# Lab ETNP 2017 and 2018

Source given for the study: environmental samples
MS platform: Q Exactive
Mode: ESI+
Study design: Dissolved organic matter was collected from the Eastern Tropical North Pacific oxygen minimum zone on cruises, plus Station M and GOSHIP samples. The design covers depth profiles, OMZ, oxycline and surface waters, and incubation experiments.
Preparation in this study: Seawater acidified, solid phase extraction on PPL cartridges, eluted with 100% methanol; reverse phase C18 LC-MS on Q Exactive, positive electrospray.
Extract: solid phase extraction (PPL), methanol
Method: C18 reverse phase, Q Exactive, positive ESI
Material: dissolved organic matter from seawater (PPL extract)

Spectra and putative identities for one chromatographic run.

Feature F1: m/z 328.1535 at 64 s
strong (>30%): 328.154 [C19H22NO4+ precursor]
medium (5-30%): 112.075 [C6H10NO+] 152.068 173.078 178.064 [C13H8N+ loss of C6H14O4] 199.075 [C13H11O2+ loss of C6H11NO2] 217.085 [C13H13O3+ loss of C6H9NO]
weak (<5%): 90.950 94.014 [CH4NO4+] 243.242 310.145
Assignment: Formula only (level 4): C19H21NO4, [M+H]+.

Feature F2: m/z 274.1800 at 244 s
strong (>30%): 274.180 [C17H24NO2+ precursor]
medium (5-30%): 196.112 [C14H14N+ loss of C3H10O2] 198.128 [C14H16N+ loss of C3H8O2] 238.159 [C17H20N+ loss of 2 H2O] 256.170 [C17H22NO+ loss of H2O]
weak (<5%): 90.031 97.041 173.097 204.933 209.118 222.944 223.136 228.175 232.928 250.938 256.144 256.192
Assignment: C17H24NO2+; most likely C17H23NO2 as [M+H]+. No structure assigned. Confidence 0.71.

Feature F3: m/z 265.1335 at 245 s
strong (>30%): 206.096 [C15H12N+ loss of C2H5NO] 265.133 [C17H17N2O+ precursor]
medium (5-30%): 147.117 192.138 207.104 248.128
weak (<5%): 133.102 135.117 154.109 159.117 175.075 175.112 180.088 203.107 205.123 220.113 220.133 248.106
Assignment: Ion formula C17H17N2O+; adduct and structure open. Confidence 0.98.

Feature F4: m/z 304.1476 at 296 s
strong (>30%): 134.096 [C9H12N+ loss of C7H10N2OS] 219.095 [C12H15N2S+ loss of C4H7NO]
medium (5-30%): 86.006 [C3H4NS+] 188.053 [C11H10NS+ loss of C5H12N2O] 304.150 [C16H22N3OS+ precursor]
weak (<5%): 117.102 119.073 182.050 219.149 273.104 286.146 286.180
Assignment: C16H22N3OS+; most likely C16H21N3OS as [M+H]+. No structure assigned. Confidence 0.95.
Chance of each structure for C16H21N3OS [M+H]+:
- 11% CNC(C)C(=O)N(C)C(Cc1ccccc1)c1nccs1 (in silico)
- 89% other

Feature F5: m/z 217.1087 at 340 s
strong (>30%): 172.087 [C10H10N3+ loss of CH3NO] 217.108 [C11H13N4O+ precursor]
medium (5-30%): 80.948 190.097 [C10H12N3O+ loss of HCN]
weak (<5%): 90.977 145.076 157.042 157.065 171.117 174.103 175.111 182.125 185.109 199.109
Assignment: C11H13N4O+; most likely C11H12N4O as [M+H]+. No structure assigned. Confidence 0.93.

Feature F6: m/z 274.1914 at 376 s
strong (>30%): 149.133 [C11H17+ loss of C5H7N3O] 274.191 [C16H24N3O+ precursor]
medium (5-30%): 93.070 [C7H9+ loss of C9H15N3O] 107.086 [C8H11+ loss of C8H13N3O] 121.101 [C9H13+ loss of C7H11N3O] 126.066 [C5H8N3O+ loss of C11H16]
weak (<5%): 79.055 86.035 105.070 187.148 [C14H19+ loss of C2H5N3O] 189.128 189.164 [C14H21+ loss of C2H3N3O] 207.139 215.143 [C15H19O+ loss of CH5N3] 232.928 243.159 250.940 257.166
Assignment: C16H24N3O+; most likely C16H23N3O as [M+H]+. No structure assigned. Confidence 0.84.

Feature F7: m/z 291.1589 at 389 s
strong (>30%): 273.149 [C17H21O3+ loss of H2O] 291.159 [C17H23O4+ precursor]
medium (5-30%): 107.085 [C8H11+ loss of C9H12O4] 119.085 [C9H11+ loss of C8H12O4] 145.101 [C11H13+ loss of C6H10O4] 157.101 [C12H13+ loss of C5H10O4] 159.117 [C12H15+ loss of C5H8O4] 171.117 [C13H15+ loss of C4H8O4] 185.132 [C14H17+ loss of C3H6O4] 189.127 [C13H17O+ loss of C4H6O3] 203.143 [C14H19O+ loss of C3H4O3] 213.128 [C15H17O+ loss of C2H6O3] 227.143 [C16H19O+ loss of CH2O2 + H2O] 231.138 [C15H19O2+ loss of C2H4O2] 245.154 [C16H21O2+ loss of CH2O2] 255.138 [C17H19O2+ loss of 2 H2O] 273.185 274.144
Assignment: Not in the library, but it fragments like parthenolide (C=C1C(=O)OC2C1CCC(C)=CCCC1(C)OC21) offset by +42.0106 = +C2H2O. 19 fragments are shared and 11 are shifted. That gives C17H22O4 ([M+H]+). The scaffold is a hypothesis.

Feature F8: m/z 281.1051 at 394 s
strong (>30%): 236.084 [C13H15ClNO+ loss of CH3NO] 238.099 [C13H17ClNO+ loss of HNCO] 281.105 [C14H18ClN2O2+ precursor]
medium (5-30%): 187.099 202.123 [C13H16NO+ loss of CH2ClNO] 221.060 223.076 264.079 [C14H15ClNO2+ loss of NH3]
weak (<5%): 119.086 133.101 159.104 174.128 200.107 203.106 210.104 245.154 263.164 264.160
Assignment: Tentative composition C14H18ClN2O2+. Confidence 0.78.

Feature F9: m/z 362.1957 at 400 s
strong (>30%): 227.143 [C16H19O+ loss of C4H9NO4] 253.159 [C18H21O+ loss of C2H7NO4] 271.169 [C18H23O2+ loss of C2H5NO3] 299.164 [C19H23O3+ loss of CH5NO2] 345.170 [C20H25O5+ loss of NH3] 362.198 [C20H28NO5+ precursor]
medium (5-30%): 185.133 [C14H17+ loss of C6H11NO5] 187.111 [C13H15O+ loss of C7H13NO4] 201.128 [C14H17O+ loss of C6H11NO4] 211.148 [C16H19+ loss of C4H9NO5] 219.138 [C14H19O2+ loss of C6H9NO3] 225.164 [C17H21+ loss of C3H7NO5] 257.154 [C17H21O2+ loss of C3H7NO3] 281.153 [C19H21O2+ loss of CH7NO3] 317.175 [C19H25O4+ loss of CH3NO] 321.171 [C18H25O5+ loss of C2H3N] 327.159 [C20H23O4+ loss of H2O + NH3] 344.188
Assignment: Ion formula C20H28NO5+; adduct and structure open. Confidence 1.00.

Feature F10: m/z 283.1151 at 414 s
strong (>30%): 211.058 [C8H12NaO5+ loss of C4H8O] 265.200 283.116 [C12H20NaO6+ precursor]
medium (5-30%): 107.086 [C8H11+ loss of C4H9NaO6] 113.058 [C4H10NaO2+ loss of C8H10O4] 119.086 [C9H11+ loss of C3H9NaO6] 123.080 [C8H11O+ loss of C4H9NaO5] 139.000 [C4H4NaO4+ loss of C8H16O2] 145.101 [C11H13+ loss of CH7NaO6] 149.096 [C10H13O+ loss of C2H7NaO5] 193.141 194.126 205.123 220.141 248.137 248.172 266.149 266.182
Assignment: C12H20NaO6+; most likely C12H20O6 as [M+Na]+. No structure assigned. Confidence 0.98.

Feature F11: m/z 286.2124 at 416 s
strong (>30%): 226.180 [C13H24NO2+ loss of CH4N2O]
medium (5-30%): 81.070 [C6H9+] 163.148 [C12H19+ loss of C2H9N3O3] 180.174 [C12H22N+ loss of C2H6N2O3] 208.169 [C13H22NO+ loss of CH6N2O2] 269.140 269.186 [C14H25N2O3+ loss of NH3] 286.214 [C14H28N3O3+ precursor]
weak (<5%): 83.086 [C6H11+] 93.070 95.085 [C7H11+ loss of C7H17N3O3] 107.086 121.101 [C9H13+ loss of C5H15N3O3] 173.132 181.158 198.185 [C12H24NO+ loss of C2H4N2O2] 209.117 223.132
Assignment: C14H28N3O3+; most likely C14H27N3O3 as [M+H]+. No structure assigned. Confidence 0.90.

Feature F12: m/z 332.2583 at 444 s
strong (>30%): 332.258 [C21H34NO2+ precursor]
medium (5-30%): 107.086 [C8H11+] 109.101 [C8H13+] 128.071 [C6H10NO2+] 142.086 [C7H12NO2+ loss of C14H22]
weak (<5%): 79.054 [C6H7+] 81.070 [C6H9+] 93.070 [C7H9+] 95.086 [C7H11+] 105.070 [C8H9+] 119.085 [C9H11+] 121.101 [C9H13+] 130.086 [C6H12NO2+] 133.101 [C10H13+ loss of C11H21NO2] 147.117 [C11H15+ loss of C10H19NO2] 182.117 [C10H16NO2+ loss of C11H18] 236.164 [C14H22NO2+ loss of C7H12] 314.181
Assignment: Ion formula C21H34NO2+; adduct and structure open. Class: Prenol lipids. Confidence 0.99.

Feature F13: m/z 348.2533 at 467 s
strong (>30%): 109.101 [C8H13+] 348.253 [C21H34NO3+ precursor]
medium (5-30%): 83.086 [C6H11+] 127.112 [C8H15O+] 222.149 [C13H20NO2+ loss of C8H14O]
weak (<5%): 81.070 148.177 162.127 193.159
Assignment: Ion formula C21H34NO3+; adduct and structure open. Confidence 0.98.

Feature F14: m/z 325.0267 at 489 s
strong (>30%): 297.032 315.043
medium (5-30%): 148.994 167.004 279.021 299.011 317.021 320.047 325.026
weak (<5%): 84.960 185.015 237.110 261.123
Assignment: Not annotated.

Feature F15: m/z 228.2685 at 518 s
strong (>30%): 228.269 [C15H34N+ precursor]
medium (5-30%): 116.143 [C7H18N+ loss of C8H16]
weak (<5%): 81.070 83.086 [C6H11+ loss of C9H23N] 84.960 95.086 128.951 133.101 146.961 161.133 163.940 163.965 169.158 177.018 179.143 181.951 186.956 196.170
Assignment: Ion formula C15H34N+; adduct and structure open. Class: Organonitrogen compounds. Confidence 0.97.

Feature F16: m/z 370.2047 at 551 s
strong (>30%): 140.038 [C3H10NO3S+]
medium (5-30%): 93.070 [C7H9+] 105.070 [C8H9+] 119.086 [C9H11+] 133.101 [C10H13+] 147.117 [C11H15+] 189.164 [C14H21+ loss of C5H11NO4S] 213.164 [C16H21+ loss of C3H11NO4S] 231.175 [C16H23O+ loss of C3H9NO3S] 370.204 [C19H32NO4S+ precursor]
weak (<5%): 81.070 95.086 [C7H11+] 107.086 [C8H11+] 121.101 157.101 171.117 [C13H15+ loss of C6H17NO4S] 203.179 [C15H23+ loss of C4H9NO4S] 208.064
Assignment: Ion formula C19H32NO4S+; adduct and structure open. Confidence 0.99.

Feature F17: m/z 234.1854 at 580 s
strong (>30%): 147.080 [C10H11O+ loss of C5H13N] 234.186 [C15H24NO+ precursor]
medium (5-30%): 91.054 [C7H7+ loss of C8H17NO] 114.091 [C6H12NO+ loss of C9H12] 129.069 189.128 [C13H17O+ loss of C2H7N] 192.138 [C12H18NO+ loss of C3H6]
Assignment: C15H24NO+; most likely C15H23NO as [M+H]+. No structure assigned. Confidence 0.97.

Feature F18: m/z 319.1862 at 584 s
strong (>30%): 83.049 [C5H7O+] 84.044 [C4H6NO+] 107.085 [C8H11+] 122.109 123.117 [C9H15+ loss of C5H12N2O6] 125.096 [C8H13O+ loss of C6H14N2O5]
medium (5-30%): 81.070 [C6H9+] 83.086 [C6H11+] 85.065 [C5H9O+] 86.060 [C4H8NO+] 97.101 [C7H13+] 109.101 [C8H13+] 112.088 115.039 [C5H7O3+] 124.076 [C7H10NO+ loss of C7H17NO5] 139.111 [C9H15O+ loss of C5H12N2O5] 140.119 170.117 [C9H16NO2+ loss of C5H11NO4]
Assignment: C14H27N2O6+; most likely C14H23NO6 as [M+NH4]+. No structure assigned. Class: Fatty Acyls. Another ion of the same compound would help confirm this. Confidence 0.90.

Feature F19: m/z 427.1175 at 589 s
strong (>30%): 121.028 [C7H5O2+] 333.076 [C20H13O5+ loss of C6H6O] 409.107 [C26H17O5+ loss of H2O] 427.118 [C26H19O6+ precursor]
medium (5-30%): 345.131
weak (<5%): 111.044 197.789
Assignment: Tentative composition C26H19O6+. Confidence 0.56.

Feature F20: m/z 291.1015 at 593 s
strong (>30%): 121.028 [C7H5O2+ loss of C12H10O] 197.060 [C13H9O2+ loss of C6H6O] 291.101 [C19H15O3+ precursor]
medium (5-30%): 273.149 273.185
weak (<5%): 123.146 133.101 159.118
Assignment: C19H15O3+; most likely C19H14O3 as [M+H]+. No structure assigned. Class: Benzene and substituted derivatives. Confidence 0.97.
Chance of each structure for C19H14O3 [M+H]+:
- 13% (4-hydroxyphenyl)-(4-phenoxyphenyl)methanone, O=C(c1ccc(O)cc1)c1ccc(Oc2ccccc2)cc1
- 9% (4-hydroxyphenyl)-[4-(4-hydroxyphenyl)phenyl]methanone, O=C(c1ccc(O)cc1)c1ccc(-c2ccc(O)cc2)cc1
- 7% (2-hydroxyphenyl)-(4-phenoxyphenyl)methanone, O=C(c1ccc(Oc2ccccc2)cc1)c1ccccc1O
- 3% (4-hydroxyphenyl)-(4-hydroxy-3-phenylphenyl)methanone, O=C(c1ccc(O)cc1)c1ccc(O)c(-c2ccccc2)c1
- 68% other

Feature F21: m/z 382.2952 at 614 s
strong (>30%): 282.276 308.295 [C20H38NO+ loss of C2H2O3] 310.307 315.232 [C21H31O2+ loss of CH9NO2] 353.350
medium (5-30%): 81.070 [C6H9+] 93.070 [C7H9+] 95.085 [C7H11+] 107.085 [C8H11+] 121.101 [C9H13+] 135.117 [C10H15+] 145.101 [C11H13+] 159.117 [C12H15+] 280.263 [C18H34NO+ loss of C4H6O3] 314.248 [C21H32NO+ loss of CH8O3] 332.258 [C21H34NO2+ loss of CH6O2] 333.243 [C21H33O3+ loss of CH7NO] 347.258 [C22H35O3+ loss of H2O + NH3]
Assignment: Ion formula C22H40NO4+; adduct and structure open. Confidence 1.00.

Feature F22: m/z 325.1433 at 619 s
strong (>30%): 167.085 [C13H11+ loss of C7H10O4] 195.081 [C14H11O+ loss of C6H10O3] 223.076 [C15H11O2+ loss of C5H10O2] 233.060 251.070 [C16H11O3+ loss of C4H10O] 251.107 [C17H15O2+ loss of C3H6O2]
medium (5-30%): 91.054 [C7H7+] 109.101 [C8H13+] 129.070 [C10H9+ loss of C10H12O4] 178.078 179.086 [C14H11+ loss of C6H10O4] 205.064 [C15H9O+ loss of C5H12O3] 279.101 [C18H15O3+ loss of C2H6O] 307.262
weak (<5%): 121.101 [C9H13+] 137.096 [C9H13O+ loss of C11H8O3] 207.117 [C16H15+ loss of C4H6O4] 237.111
Assignment: C20H21O4+; most likely C20H20O4 as [M+H]+. No structure assigned. Confidence 0.96.
Chance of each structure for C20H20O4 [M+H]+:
- 34% diethyl (E)-2,3-diphenylbut-2-enedioate, CCOC(=O)C(=C(C(=O)OCC)c1ccccc1)c1ccccc1
- 66% other

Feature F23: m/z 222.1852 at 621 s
strong (>30%): 222.185 [C14H24NO+ precursor]
medium (5-30%): 96.044 [C5H6NO+ loss of C9H18] 110.060 [C6H8NO+ loss of C8H16] 152.107 [C9H14NO+ loss of C5H10] 166.123 [C10H16NO+ loss of C4H8]
weak (<5%): 111.968 163.086 164.107 [C10H14NO+ loss of C4H10] 180.110 180.137 181.060 194.190 [C13H24N+ loss of CO]
Assignment: C14H24NO+; most likely C14H23NO as [M+H]+. No structure assigned. Confidence 0.87.

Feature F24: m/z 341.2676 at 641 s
strong (>30%): 305.247 [C20H33O2+ loss of 2 H2O] 341.267 [C20H37O4+ precursor]
medium (5-30%): 81.070 [C6H9+] 83.086 [C6H11+] 93.070 [C7H9+] 95.085 [C7H11+] 97.101 [C7H13+] 107.086 [C8H11+] 109.101 [C8H13+] 121.101 [C9H13+] 135.117 [C10H15+] 259.242 277.252
weak (<5%): 111.117 119.085 [C9H11+] 133.101 [C10H13+] 149.133 [C11H17+ loss of C9H20O4] 287.238 [C20H31O+ loss of 3 H2O]
Assignment: Level 3: C20H36O4 | [M+H]+ | 11-deoxy Prostaglandin F1-beta or isomer | CCCCCC(O)C=CC1CCC(O)C1CCCCCCC(=O)O Alternative with the same formula: PGE1 alcohol (CCCCCC(O)C=CC1C(O)CC(=O)C1CCCCCCCO). Belongs to Lipids and lipid-like molecules / Fatty Acyls.

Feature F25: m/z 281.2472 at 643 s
strong (>30%): 81.070 [C6H9+] 83.086 [C6H11+ loss of C12H22O2] 95.086 [C7H11+ loss of C11H22O2] 97.101 [C7H13+ loss of C11H20O2] 109.101 [C8H13+ loss of C10H20O2] 123.117 [C9H15+ loss of C9H18O2]
medium (5-30%): 85.065 [C5H9O+ loss of C13H24O] 93.070 [C7H9+ loss of C11H24O2] 107.085 [C8H11+ loss of C10H22O2] 111.117 [C8H15+ loss of C10H18O2] 121.101 [C9H13+ loss of C9H20O2] 133.101 [C10H13+ loss of C8H20O2] 135.117 [C10H15+ loss of C8H18O2] 147.117 [C11H15+ loss of C7H18O2] 149.132 [C11H17+ loss of C7H16O2] 245.226 [C18H29+ loss of 2 H2O] 263.238 [C18H31O+ loss of H2O] 281.248 [C18H33O2+ precursor]
Assignment: Ion formula C18H33O2+; adduct and structure open. Class: Fatty Acyls. Confidence 1.00.

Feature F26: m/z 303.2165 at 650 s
strong (>30%): 89.023 [C3H5O3+]
medium (5-30%): 145.086 [C7H13O3+ loss of C9H18O2] 285.221
weak (<5%): 81.070 93.070 95.086 107.086 109.101 121.101 123.116 159.117 173.133 215.180
Assignment: C16H31O5+; most likely C16H30O5 as [M+H]+. No structure assigned. Confidence 0.99.

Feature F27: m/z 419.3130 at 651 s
strong (>30%): 419.315 [C24H44NaO4+ precursor]
medium (5-30%): 331.297 [C21H40NaO+ loss of C3H4O3] 401.302 [C24H42NaO3+ loss of H2O]
weak (<5%): 81.070 [C6H9+] 95.086 [C7H11+] 109.101 [C8H13+] 111.006 [C3H4NaO3+] 123.042 [C5H8NaO2+] 129.055 [C6H9O3+] 135.117 [C10H15+] 137.057 [C6H10NaO2+] 149.024 178.172 331.334 345.146 357.313 [C23H42NaO+ loss of CH2O3] 378.270 405.071
Assignment: C24H44NaO4+; most likely C24H44O4 as [M+Na]+. No structure assigned. Confidence 0.96.

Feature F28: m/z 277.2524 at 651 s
strong (>30%): 81.070 [C6H9+ loss of C13H24O] 95.085 [C7H11+ loss of C12H22O] 109.101 [C8H13+ loss of C11H20O] 137.133 [C10H17+ loss of C9H16O]
medium (5-30%): 107.086 [C8H11+ loss of C11H22O] 121.101 [C9H13+ loss of C10H20O] 123.117 [C9H15+ loss of C10H18O] 133.101 [C10H13+ loss of C9H20O] 135.044 135.117 [C10H15+ loss of C9H18O] 147.117 [C11H15+ loss of C8H18O] 149.132 [C11H17+ loss of C8H16O] 191.180 [C14H23+ loss of C5H10O] 203.180 [C15H23+ loss of C4H10O] 225.043 231.211 [C17H27+ loss of C2H6O] 259.242 [C19H31+ loss of H2O] 277.252 [C19H33O+ precursor]
Assignment: C19H33O+; most likely C19H32O as [M+H]+. No structure assigned. Confidence 0.94.
Chance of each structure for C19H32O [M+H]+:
- 17% 5alpha-Androstan-3beta-ol, CC12CCCC1C1CCC3CC(O)CCC3(C)C1CC2
- 83% other

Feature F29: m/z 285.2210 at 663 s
strong (>30%): 145.101 [C11H13+ loss of C9H16O] 243.174 [C17H23O+ loss of C3H6] 285.221 [C20H29O+ precursor]
medium (5-30%): 81.070 [C6H9+] 91.054 [C7H7+ loss of C13H22O] 95.086 [C7H11+ loss of C13H18O] 97.065 [C6H9O+ loss of C14H20] 105.070 [C8H9+ loss of C12H20O] 107.086 [C8H11+ loss of C12H18O] 109.101 [C8H13+ loss of C12H16O] 117.070 [C9H9+ loss of C11H20O] 121.101 [C9H13+ loss of C11H16O] 125.096 [C8H13O+ loss of C12H16] 133.101 [C10H13+ loss of C10H16O] 147.117 [C11H15+ loss of C9H14O] 187.148 [C14H19+ loss of C6H10O] 225.164 [C17H21+ loss of C3H8O] 267.211 [C20H27+ loss of H2O]
Assignment: Ion formula C20H29O+; adduct and structure open. Class: Prenol lipids. Confidence 0.99.

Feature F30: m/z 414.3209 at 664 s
strong (>30%): 84.045 [C4H6NO+] 130.050 [C5H8NO3+] 148.060 [C5H10NO4+]
medium (5-30%): 81.070 [C6H9+] 95.086 [C7H11+] 102.055 [C4H8NO2+] 109.101 [C8H13+]
weak (<5%): 83.086 [C6H11+] 85.101 [C6H13+] 97.101 [C7H13+] 121.101 [C9H13+] 123.117 [C9H15+] 273.185 301.216 315.233 333.243 347.259 365.268
Assignment: Glu-C18:0, C23H43NO5, [M+H]+, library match (level 2). SMILES CCCCCCCCCCCCCCCCCC(=O)NC(CCC(=O)O)C(=O)O Chain, branch and double-bond positions are not determined.
